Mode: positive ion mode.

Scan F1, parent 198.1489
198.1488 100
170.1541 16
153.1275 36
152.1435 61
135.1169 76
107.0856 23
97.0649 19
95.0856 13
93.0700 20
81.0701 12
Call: Ion formula C11H20NO2+; adduct and structure open. Eluted at 3.0 min.
Peaks:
81.0701: C6H9+
93.0700: C7H9+
95.0856: C7H11+
97.0649: C6H9O+
107.0856: C8H11+ loss of C3H9NO2
135.1169: C10H15+ loss of CH5NO2
152.1435: C10H18N+ loss of CH2O2
153.1275: C10H17O+ loss of CH3NO
170.1541: C10H20NO+ loss of CO
198.1488: precursor

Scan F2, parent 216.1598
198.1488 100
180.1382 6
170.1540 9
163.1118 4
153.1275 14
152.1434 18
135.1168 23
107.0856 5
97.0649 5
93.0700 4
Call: C11H22NO3+; most likely C11H21NO3 as [M+H]+. No structure assigned. Eluted at 3.0 min.
Ranked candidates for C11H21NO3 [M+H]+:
11-amino-11-oxoundecanoic acid, NC(=O)CCCCCCCCCC(=O)O (in silico) 0.19
11-amino-2-oxoundecanoic acid, NCCCCCCCCCC(=O)C(=O)O 0.03
something else 0.78
Peaks:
93.0700: C7H9+
97.0649: C6H9O+
107.0856: C8H11+
135.1168: C10H15+ loss of CH7NO3
152.1434: C10H18N+ loss of CH2O2 + H2O
153.1275: C10H17O+ loss of CH5NO2
163.1118: C11H15O+ loss of 2 H2O + NH3
170.1540: C10H20NO+ loss of CH2O2
180.1382: C11H18NO+ loss of 2 H2O
198.1488: C11H20NO2+ loss of H2O

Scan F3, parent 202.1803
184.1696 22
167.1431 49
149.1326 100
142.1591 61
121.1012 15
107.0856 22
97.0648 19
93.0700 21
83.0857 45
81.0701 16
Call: Ion formula C11H24NO2+; adduct and structure open. Eluted at 3.1 min.
Peaks:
81.0701: C6H9+
83.0857: C6H11+
93.0700: C7H9+
97.0648: C6H9O+
107.0856: C8H11+ loss of C3H13NO2
121.1012: C9H13+ loss of C2H11NO2
142.1591: C9H20N+ loss of C2H4O2
149.1326: C11H17+ loss of 2 H2O + NH3
167.1431: C11H19O+ loss of H2O + NH3
184.1696: C11H22NO+ loss of H2O

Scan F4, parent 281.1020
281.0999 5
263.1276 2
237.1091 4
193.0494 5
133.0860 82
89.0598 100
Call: Ion formula probably C14H17O6+. Eluted at 3.1 min.
Peaks:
89.0598: C4H9O2+
133.0860: C6H13O3+
193.0494: C10H9O4+ loss of C4H8O2
281.0999: precursor

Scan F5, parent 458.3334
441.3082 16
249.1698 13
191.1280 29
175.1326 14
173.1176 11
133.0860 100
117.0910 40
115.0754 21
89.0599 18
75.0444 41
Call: C21H48NO9+; most likely C21H44O9 as [M+NH4]+. No structure assigned. Likely class: Organooxygen compounds. Eluted at 3.1 min.
Peaks:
75.0444: C3H7O2+
89.0599: C4H9O2+
115.0754: C6H11O2+
117.0910: C6H13O2+
133.0860: C6H13O3+
173.1176: C9H17O3+
175.1326: C9H19O3+
191.1280: C9H19O4+
249.1698: C12H25O5+
441.3082: C21H45O9+ loss of NH3

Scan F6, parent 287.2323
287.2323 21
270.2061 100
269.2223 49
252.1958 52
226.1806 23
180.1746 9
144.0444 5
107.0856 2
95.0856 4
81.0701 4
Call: C15H31N2O3+; most likely C15H30N2O3 as [M+H]+. No structure assigned. Eluted at 3.1 min.
Ranked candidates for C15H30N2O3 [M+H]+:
NC(=O)CCCCCCCCCCCC(=O)NCCO (in silico) 0.13
something else 0.87
Peaks:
81.0701: C6H9+
180.1746: C12H22N+
226.1806: C13H24NO2+ loss of C2H7NO
252.1958: C15H26NO2+ loss of H2O + NH3
269.2223: C15H29N2O2+ loss of H2O
270.2061: C15H28NO3+ loss of NH3
287.2323: precursor

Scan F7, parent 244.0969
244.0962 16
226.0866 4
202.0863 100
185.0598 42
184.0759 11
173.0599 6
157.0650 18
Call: C14H14NO3+; most likely C14H13NO3 as [M+H]+. No structure assigned. Eluted at 3.1 min.
Ranked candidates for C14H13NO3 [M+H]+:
N-[2-(1,4-dioxonaphthalen-2-yl)ethyl]acetamide, CC(=O)NCCC1=CC(=O)c2ccccc2C1=O 0.30
N-[4-(2,6-diformylphenyl)but-3-ynyl]acetamide, CC(=O)NCCC#Cc1c(C=O)cccc1C=O 0.08
something else 0.62
Peaks:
157.0650: C11H9O+ loss of C3H5NO2
173.0599: C11H9O2+ loss of C3H5NO
184.0759: C12H10NO+ loss of C2H4O2
185.0598: C12H9O2+ loss of C2H5NO
202.0863: C12H12NO2+ loss of C2H2O
244.0962: precursor

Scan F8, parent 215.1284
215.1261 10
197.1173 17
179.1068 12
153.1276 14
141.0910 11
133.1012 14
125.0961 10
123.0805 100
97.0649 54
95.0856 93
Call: Ion formula C11H19O4+; adduct and structure open. Eluted at 3.1 min.
Peaks:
95.0856: C7H11+
97.0649: C6H9O+
123.0805: C8H11O+ loss of C3H8O3
125.0961: C8H13O+ loss of C3H6O3
133.1012: C10H13+ loss of CH6O4
141.0910: C8H13O2+ loss of C3H6O2
153.1276: C10H17O+ loss of CH2O3
179.1068: C11H15O2+ loss of 2 H2O
197.1173: C11H17O3+ loss of H2O
215.1261: precursor

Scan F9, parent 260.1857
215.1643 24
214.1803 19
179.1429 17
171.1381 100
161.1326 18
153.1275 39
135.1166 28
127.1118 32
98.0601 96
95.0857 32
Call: Ion formula C13H26NO4+; adduct and structure open. Eluted at 3.1 min.
Peaks:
95.0857: C7H11+
98.0601: C5H8NO+
127.1118: C8H15O+
135.1166: C10H15+
153.1275: C10H17O+
161.1326: C12H17+ loss of CH9NO4
171.1381: C10H19O2+ loss of C3H7NO2
179.1429: C12H19O+ loss of CH7NO3
214.1803: C12H24NO2+ loss of CH2O2
215.1643: C12H23O3+ loss of CH3NO

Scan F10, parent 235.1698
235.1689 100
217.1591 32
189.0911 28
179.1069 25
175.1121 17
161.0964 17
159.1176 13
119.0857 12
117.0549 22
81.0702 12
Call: Ion formula C15H23O2+; adduct and structure open. Eluted at 3.1 min.
Peaks:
81.0702: C6H9+
119.0857: C9H11+
159.1176: C12H15+ loss of C3H8O2
161.0964: C11H13O+ loss of C4H10O
175.1121: C12H15O+ loss of C3H8O
179.1069: C11H15O2+ loss of C4H8
217.1591: C15H21O+ loss of H2O
235.1689: precursor

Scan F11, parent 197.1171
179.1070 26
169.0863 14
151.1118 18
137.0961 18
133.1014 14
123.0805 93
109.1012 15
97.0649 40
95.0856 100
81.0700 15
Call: Ion formula C11H17O3+; adduct and structure open. Possibly an in-source product of F8. Eluted at 3.1 min.
Peaks:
81.0700: C6H9+
95.0856: C7H11+
97.0649: C6H9O+
109.1012: C8H13+ loss of C3H4O3
123.0805: C8H11O+ loss of C3H6O2
133.1014: C10H13+ loss of CH2O2 + H2O
137.0961: C9H13O+ loss of C2H4O2
151.1118: C10H15O+ loss of CH2O2
169.0863: C9H13O3+ loss of C2H4
179.1070: C11H15O2+ loss of H2O

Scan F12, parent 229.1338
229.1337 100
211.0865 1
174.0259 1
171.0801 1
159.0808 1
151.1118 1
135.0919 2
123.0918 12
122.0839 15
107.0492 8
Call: C14H17N2O+; most likely C14H16N2O as [M+H]+. No structure assigned. Eluted at 3.1 min.
Peaks:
107.0492: C7H7O+
122.0839: C7H10N2+•
123.0918: C7H11N2+
135.0919: C8H11N2+ loss of C6H6O
151.1118: C10H15O+ loss of C4H2N2
159.0808: C11H11O+ loss of C3H6N2
171.0801: C12H11O+ loss of C2H6N2
229.1337: precursor

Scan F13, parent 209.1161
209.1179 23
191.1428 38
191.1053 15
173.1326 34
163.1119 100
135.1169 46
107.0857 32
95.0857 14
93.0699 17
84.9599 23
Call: Ion formula C12H17O3+; adduct and structure open. Possibly formed in the source. Eluted at 3.2 min.
Peaks:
93.0699: C7H9+
95.0857: C7H11+
107.0857: C8H11+
135.1169: C10H15+ loss of C2H2O3
163.1119: C11H15O+ loss of CH2O2
209.1179: precursor

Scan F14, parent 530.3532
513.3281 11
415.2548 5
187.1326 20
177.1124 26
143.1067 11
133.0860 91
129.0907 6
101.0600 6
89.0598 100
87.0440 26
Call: C24H52NO11+; most likely C24H48O11 as [M+NH4]+. No structure assigned. Eluted at 3.2 min.
Peaks:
87.0440: C4H7O2+
89.0598: C4H9O2+
101.0600: C5H9O2+
129.0907: C7H13O2+
133.0860: C6H13O3+
143.1067: C8H15O2+
177.1124: C8H17O4+
187.1326: C10H19O3+
415.2548: C18H39O10+
513.3281: C24H49O11+ loss of NH3

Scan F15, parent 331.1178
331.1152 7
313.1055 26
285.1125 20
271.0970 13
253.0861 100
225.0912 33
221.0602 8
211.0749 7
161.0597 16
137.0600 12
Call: C18H19O6+; most likely C18H18O6 as [M+H]+. No structure assigned. Eluted at 3.2 min.
Ranked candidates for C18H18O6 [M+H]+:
Ficusal, COc1cc(C2Oc3c(OC)cc(C=O)cc3C2CO)ccc1O 0.34
COc1cc(O)cc(C2Oc3c(OC)cc(C=O)cc3C2CO)c1 0.05
3,4-bis(4-hydroxy-3-methoxyphenyl)oxolan-2-one, COc1cc(C2COC(=O)C2c2ccc(O)c(OC)c2)ccc1O 0.05
something else 0.56
Peaks:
137.0600: C8H9O2+
161.0597: C10H9O2+
211.0749: C14H11O2+
221.0602: C15H9O2+
225.0912: C15H13O2+
253.0861: C16H13O3+ loss of C2H6O3
271.0970: C16H15O4+ loss of C2H4O2
285.1125: C17H17O4+ loss of CH2O2
313.1055: C18H17O5+ loss of H2O
331.1152: precursor

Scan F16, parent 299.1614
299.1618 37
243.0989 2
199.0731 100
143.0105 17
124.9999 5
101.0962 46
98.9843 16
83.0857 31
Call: Level 3: C12H27O6P | [M+H]+ | Bis(2-butoxyethyl) hydrogen phosphate or isomer | CCCCOCCOP(=O)(O)OCCOCCCC. Eluted at 3.2 min.
Peaks:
83.0857: C6H11+
98.9843: H4O4P+
101.0962: C6H13O+
143.0105: C2H8O5P+
199.0731: C6H16O5P+
243.0989: C8H20O6P+ loss of C4H8
299.1618: precursor

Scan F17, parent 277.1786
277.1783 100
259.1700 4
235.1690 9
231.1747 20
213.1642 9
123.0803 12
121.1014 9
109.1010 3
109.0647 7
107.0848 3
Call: C17H25O3+; most likely C17H24O3 as [M+H]+. No structure assigned. Eluted at 3.2 min.
Ranked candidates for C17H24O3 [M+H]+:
13-Keto-8(14)-Podocarpen-18-oic acid, CC1(C(=O)O)CCCC2(C)C3CCC(=O)C=C3CCC12 0.35
CC1(C(=O)O)CCC2C(CCC3=CC(=O)CCC32C)C1 0.04
CC(C)=C1CC(C)(C(=O)O)C23CCCC12CC(=O)CC3 0.03
something else 0.58
Peaks:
107.0848: C8H11+
109.0647: C7H9O+
109.1010: C8H13+
121.1014: C9H13+
123.0803: C8H11O+
213.1642: C16H21+ loss of CH2O2 + H2O
231.1747: C16H23O+ loss of CH2O2
235.1690: C15H23O2+ loss of C2H2O
259.1700: C17H23O2+ loss of H2O
277.1783: precursor

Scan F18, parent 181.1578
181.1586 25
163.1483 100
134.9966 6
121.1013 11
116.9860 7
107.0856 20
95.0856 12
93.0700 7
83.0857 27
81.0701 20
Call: Ion formula C12H21O+; adduct and structure open. Eluted at 3.3 min.
Peaks:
81.0701: C6H9+
83.0857: C6H11+ loss of C6H10O
93.0700: C7H9+ loss of C5H12O
95.0856: C7H11+ loss of C5H10O
107.0856: C8H11+ loss of C4H10O
121.1013: C9H13+ loss of C3H8O
163.1483: C12H19+ loss of H2O
181.1586: precursor

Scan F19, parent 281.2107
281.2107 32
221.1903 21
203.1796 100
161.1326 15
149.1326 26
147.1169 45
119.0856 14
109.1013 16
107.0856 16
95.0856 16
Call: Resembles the [M+H]+ spectrum of 1-Naphthalenepentanoic acid, decahydro-5-(methoxycarbonyl)-beta,5,8a-trimethyl-2-methylene- (C=C1CCC2C(C)(C(=O)OC)CCCC2(C)C1CCC(C)CC(=O)O, m/z 351.2530); the precursor differs by -C4H6O. That gives C17H28O3 ([M+H]+). Treat the relationship as a lead only. Eluted at 3.3 min.
Peaks:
95.0856: C7H11+
107.0856: C8H11+
109.1013: C8H13+
119.0856: C9H11+
147.1169: C11H15+
149.1326: C11H17+
161.1326: C12H17+
203.1796: C15H23+ loss of C2H6O3
221.1903: C15H25O+ loss of C2H4O2
281.2107: precursor

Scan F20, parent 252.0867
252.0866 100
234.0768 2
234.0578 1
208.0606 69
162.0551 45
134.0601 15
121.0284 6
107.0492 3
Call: C12H14NO5+; most likely C12H13NO5 as [M+H]+. No structure assigned. Likely class: Carboxylic acids and derivatives. Eluted at 3.3 min.
Peaks:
107.0492: C7H7O+
121.0284: C7H5O2+
134.0601: C8H8NO+
162.0551: C9H8NO2+ loss of C3H6O3
208.0606: C10H10NO4+ loss of C2H4O
252.0866: precursor

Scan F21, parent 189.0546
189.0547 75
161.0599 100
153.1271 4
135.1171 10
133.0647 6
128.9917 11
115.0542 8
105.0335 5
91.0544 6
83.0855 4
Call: Ion formula C11H9O3+; adduct and structure open. Eluted at 3.3 min.
Peaks:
91.0544: C7H7+ loss of C4H2O3
105.0335: C7H5O+ loss of C4H4O2
115.0542: C9H7+ loss of C2H2O3
133.0647: C9H9O+ loss of C2O2
161.0599: C10H9O2+ loss of CO
189.0547: precursor

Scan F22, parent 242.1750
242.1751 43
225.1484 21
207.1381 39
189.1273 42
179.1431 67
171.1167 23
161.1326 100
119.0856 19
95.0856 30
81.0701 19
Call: Ion formula C13H24NO3+; adduct and structure open. Eluted at 3.3 min.
Peaks:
81.0701: C6H9+
95.0856: C7H11+
119.0856: C9H11+
161.1326: C12H17+ loss of CH7NO3
171.1167: C13H15+ loss of H9NO3
179.1431: C12H19O+ loss of CH5NO2
189.1273: C13H17O+ loss of 2 H2O + NH3
207.1381: C13H19O2+ loss of H2O + NH3
225.1484: C13H21O3+ loss of NH3
242.1751: precursor

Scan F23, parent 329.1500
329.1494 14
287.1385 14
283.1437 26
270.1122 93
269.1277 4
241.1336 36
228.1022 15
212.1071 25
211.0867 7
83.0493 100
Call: C18H21N2O4+; most likely C18H20N2O4 as [M+H]+. No structure assigned. Likely class: Carboxylic acids and derivatives. Eluted at 3.3 min.
Peaks:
83.0493: C5H7O+
211.0867: C13H11N2O+
212.1071: C14H14NO+
228.1022: C14H14NO2+
241.1336: C15H17N2O+ loss of C3H4O3
270.1122: C16H16NO3+ loss of C2H5NO
283.1437: C17H19N2O2+ loss of CH2O2
287.1385: C16H19N2O3+ loss of C2H2O
329.1494: precursor

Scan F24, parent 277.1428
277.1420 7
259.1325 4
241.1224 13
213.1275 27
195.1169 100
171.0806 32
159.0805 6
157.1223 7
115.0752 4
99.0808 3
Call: C16H21O4+; most likely C16H20O4 as [M+H]+. No structure assigned. Eluted at 3.3 min.
Ranked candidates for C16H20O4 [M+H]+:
O=C(O)Cc1ccccc1CC1C2CCC(O2)C1CO 0.06
CC(C(=O)O)c1ccc(C=C2C(O)CCCC2O)cc1 (in silico) 0.05
CC1CCC2(c3ccccc3CC2C(=O)O)C(O)C1O 0.05
something else 0.84
Peaks:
157.1223: C9H17O2+
159.0805: C11H11O+
171.0806: C12H11O+
195.1169: C15H15+ loss of CH6O4
213.1275: C15H17O+ loss of CH2O2 + H2O
241.1224: C16H17O2+ loss of 2 H2O
277.1420: precursor

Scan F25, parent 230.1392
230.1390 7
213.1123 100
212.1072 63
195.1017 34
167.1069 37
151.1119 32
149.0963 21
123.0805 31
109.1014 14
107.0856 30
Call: C11H20NO4+; most likely C11H16O4 as [M+NH4]+. No structure assigned. Eluted at 3.3 min.
Peaks:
107.0856: C8H11+
109.1014: C8H13+
123.0805: C8H11O+
149.0963: C10H13O+ loss of CH7NO3
151.1119: C10H15O+ loss of CH5NO3
167.1069: C10H15O2+ loss of CH5NO2
195.1017: C11H15O3+ loss of H2O + NH3
213.1123: C11H17O4+ loss of NH3
230.1390: precursor

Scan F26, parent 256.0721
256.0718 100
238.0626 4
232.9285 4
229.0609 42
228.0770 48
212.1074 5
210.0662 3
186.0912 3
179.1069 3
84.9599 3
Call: C13H10N3O3+; most likely C13H9N3O3 as [M+H]+. No structure assigned. Eluted at 3.3 min.
Ranked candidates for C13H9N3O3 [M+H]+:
1-carbamoyl-9H-pyrido[3,4-b]indole-3-carboxylic acid, NC(=O)c1nc(C(=O)O)cc2c1[nH]c1ccccc12 0.48
something else 0.52
Peaks:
210.0662: C12H8N3O+ loss of CH2O2
228.0770: C12H10N3O2+ loss of CO
229.0609: C12H9N2O3+ loss of HCN
238.0626: C13H8N3O2+ loss of H2O
256.0718: precursor

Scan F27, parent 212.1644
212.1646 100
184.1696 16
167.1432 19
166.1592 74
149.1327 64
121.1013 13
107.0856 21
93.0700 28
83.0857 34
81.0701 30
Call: Ion formula C12H22NO2+; adduct and structure open. Eluted at 3.4 min.
Peaks:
81.0701: C6H9+
83.0857: C6H11+
93.0700: C7H9+
107.0856: C8H11+
121.1013: C9H13+ loss of C3H9NO2
149.1327: C11H17+ loss of CH5NO2
166.1592: C11H20N+ loss of CH2O2
167.1432: C11H19O+ loss of CH3NO
184.1696: C11H22NO+ loss of CO
212.1646: precursor

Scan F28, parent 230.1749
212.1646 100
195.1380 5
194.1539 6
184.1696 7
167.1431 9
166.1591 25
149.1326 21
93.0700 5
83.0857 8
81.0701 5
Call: Ion formula C12H24NO3+; adduct and structure open. Likely class: Fatty Acyls. Eluted at 3.4 min.
Peaks:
81.0701: C6H9+
83.0857: C6H11+
93.0700: C7H9+
149.1326: C11H17+ loss of CH7NO3
166.1591: C11H20N+ loss of CH2O2 + H2O
167.1431: C11H19O+ loss of CH5NO2
184.1696: C11H22NO+ loss of CH2O2
194.1539: C12H20NO+ loss of 2 H2O
195.1380: C12H19O2+ loss of H2O + NH3
212.1646: C12H22NO2+ loss of H2O

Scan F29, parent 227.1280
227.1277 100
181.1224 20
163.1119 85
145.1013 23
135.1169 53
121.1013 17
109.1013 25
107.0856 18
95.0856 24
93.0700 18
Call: Ion formula C12H19O4+; adduct and structure open. Eluted at 3.4 min.
Peaks:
93.0700: C7H9+
95.0856: C7H11+
107.0856: C8H11+
109.1013: C8H13+
121.1013: C9H13+
135.1169: C10H15+ loss of C2H4O4
145.1013: C11H13+ loss of CH6O4
163.1119: C11H15O+ loss of CH2O2 + H2O
181.1224: C11H17O2+ loss of CH2O2
227.1277: precursor

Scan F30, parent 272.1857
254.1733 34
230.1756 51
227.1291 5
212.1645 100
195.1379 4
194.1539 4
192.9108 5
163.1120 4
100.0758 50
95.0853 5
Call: C14H26NO4+; most likely C14H25NO4 as [M+H]+. No structure assigned. Eluted at 3.4 min.
Peaks:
95.0853: C7H11+
100.0758: C5H10NO+
194.1539: C12H20NO+ loss of C2H6O3
212.1645: C12H22NO2+ loss of C2H4O2
227.1291: C12H19O4+ loss of C2H7N
230.1756: C12H24NO3+ loss of C2H2O

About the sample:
Species: Amycolatopsis
Instrument: Q-Exactive
Preparation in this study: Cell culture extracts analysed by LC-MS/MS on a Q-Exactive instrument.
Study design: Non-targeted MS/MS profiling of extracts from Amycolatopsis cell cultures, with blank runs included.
Method: Q-Exactive LC-MS/MS
Material: cell culture extract
Project: Amycolatopsis Extracts
